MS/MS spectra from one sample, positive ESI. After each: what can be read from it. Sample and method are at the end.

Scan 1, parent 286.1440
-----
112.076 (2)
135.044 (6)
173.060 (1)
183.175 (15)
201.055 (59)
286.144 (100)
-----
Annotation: Ion formula C17H20NO3+; adduct and structure open. Class: Benzodioxoles. Estimated probability 1.00. Elutes at 3.8 min.
Annotated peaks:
  286.144: C17H20NO3+ precursor
  201.055: C12H9O3+ (C5H11N lost)
  135.044: C8H7O2+ (C9H13NO lost)
  112.076: C6H10NO+ (C11H10O2 lost)

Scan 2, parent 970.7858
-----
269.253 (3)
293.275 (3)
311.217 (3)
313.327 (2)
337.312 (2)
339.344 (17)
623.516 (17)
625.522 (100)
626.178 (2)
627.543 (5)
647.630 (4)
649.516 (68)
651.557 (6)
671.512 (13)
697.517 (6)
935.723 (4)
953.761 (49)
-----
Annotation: Ion formula C63H104NO6+; adduct and structure open. Class: Glycerolipids. Estimated probability 0.96. Elutes at 26.9 min.
Annotated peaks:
  953.761: C63H101O6+ (NH3 lost)
  697.517: C47H69O4+
  671.512: C41H69NO6+•
  651.557: C40H75O6+

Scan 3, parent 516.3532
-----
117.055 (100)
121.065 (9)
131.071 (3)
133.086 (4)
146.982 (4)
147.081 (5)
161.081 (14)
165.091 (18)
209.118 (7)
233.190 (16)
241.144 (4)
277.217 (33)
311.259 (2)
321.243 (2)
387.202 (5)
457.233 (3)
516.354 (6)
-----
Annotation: C27H50NO8+; most likely C27H46O8 as [M+NH4]+. No structure assigned. Class: Benzene and substituted derivatives. Estimated probability 0.99. Elutes at 6.4 min.
Annotated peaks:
  516.354: C27H50NO8+ precursor
  387.202: C19H31O8+ (C8H19N lost)
  277.217: C18H29O2+
  233.190: C16H25O+
  209.118: C12H17O3+
  165.091: C10H13O2+
  161.081: C7H13O4+
  147.081: C10H11O+
  121.065: C8H9O+
  117.055: C5H9O3+
Chance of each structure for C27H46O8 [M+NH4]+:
  0.23 COC(=O)COCCOCCOCCOCCOCCOc1ccc(C(C)(C)CC(C)(C)C)cc1 (in silico)
  0.77 something else

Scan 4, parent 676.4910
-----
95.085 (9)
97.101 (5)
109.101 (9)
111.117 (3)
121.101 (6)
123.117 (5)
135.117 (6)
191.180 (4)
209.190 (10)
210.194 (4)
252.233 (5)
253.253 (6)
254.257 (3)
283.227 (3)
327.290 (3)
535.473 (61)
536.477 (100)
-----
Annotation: phosphatidylethanolamine; PE 31:1; C36H70NO8P; [M+H]+. Only the total of carbons and double bonds is known. Elutes at 18.0 min.
Annotated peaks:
  535.473: C34H63O4+ (C2H8NO4P lost)
  253.253: C17H33O+
  252.233: C16H30NO+
  209.190: C14H25O+
  191.180: C14H23+
  135.117: C10H15+
  123.117: C9H15+
  121.101: C9H13+
  109.101: C8H13+
  97.101: C7H13+
  95.085: C7H11+

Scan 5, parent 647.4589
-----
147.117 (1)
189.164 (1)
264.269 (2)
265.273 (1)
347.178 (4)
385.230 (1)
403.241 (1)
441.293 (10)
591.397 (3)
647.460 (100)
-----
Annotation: C42H64O3P+; most likely C42H63O3P as [M+H]+. No structure assigned. Class: Benzene and substituted derivatives. Estimated probability 0.96. Elutes at 24.8 min.
Annotated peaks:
  647.460: C42H64O3P+ precursor
  591.397: C38H56O3P+ (C4H8 lost)
  403.241: C24H36O3P+
  347.178: C20H28O3P+
  189.164: C14H21+
  147.117: C11H15+
Chance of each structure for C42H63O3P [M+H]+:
  0.42 Irgafos 168, CC(C)(C)c1ccc(OP(Oc2ccc(C(C)(C)C)cc2C(C)(C)C)Oc2ccc(C(C)(C)C)cc2C(C)(C)C)c(C(C)(C)C)c1
  0.03 tris(3,5-ditert-butylphenyl) phosphite, CC(C)(C)c1cc(OP(Oc2cc(C(C)(C)C)cc(C(C)(C)C)c2)Oc2cc(C(C)(C)C)cc(C(C)(C)C)c2)cc(C(C)(C)C)c1
  0.55 something else

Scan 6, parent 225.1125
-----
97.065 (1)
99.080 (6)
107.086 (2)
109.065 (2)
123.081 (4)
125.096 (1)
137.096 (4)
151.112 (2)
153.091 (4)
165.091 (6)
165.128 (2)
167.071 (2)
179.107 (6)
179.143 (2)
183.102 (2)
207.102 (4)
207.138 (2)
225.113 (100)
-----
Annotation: C12H17O4+; most likely C12H16O4 as [M+H]+. No structure assigned. Estimated probability 0.96. Elutes at 3.7 min.
Annotated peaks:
  225.113: C12H17O4+ precursor
  207.102: C12H15O3+ (H2O lost)
  183.102: C10H15O3+ (C2H2O lost)
  179.107: C11H15O2+ (CH2O2 lost)
  167.071: C9H11O3+ (C3H6O lost)
  165.091: C10H13O2+ (C2H4O2 lost)
  153.091: C9H13O2+ (C3H4O2 lost)
  151.112: C10H15O+ (C2H2O3 lost)
  137.096: C9H13O+ (C3H4O3 lost)
  125.096: C8H13O+ (C4H4O3 lost)
  123.081: C8H11O+ (C4H6O3 lost)
  109.065: C7H9O+ (C5H8O3 lost)
  107.086: C8H11+ (C4H6O4 lost)
  99.080: C6H11O+ (C6H6O3 lost)
  97.065: C6H9O+ (C6H8O3 lost)

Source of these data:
Instrument: LTQ Velos ETD
Study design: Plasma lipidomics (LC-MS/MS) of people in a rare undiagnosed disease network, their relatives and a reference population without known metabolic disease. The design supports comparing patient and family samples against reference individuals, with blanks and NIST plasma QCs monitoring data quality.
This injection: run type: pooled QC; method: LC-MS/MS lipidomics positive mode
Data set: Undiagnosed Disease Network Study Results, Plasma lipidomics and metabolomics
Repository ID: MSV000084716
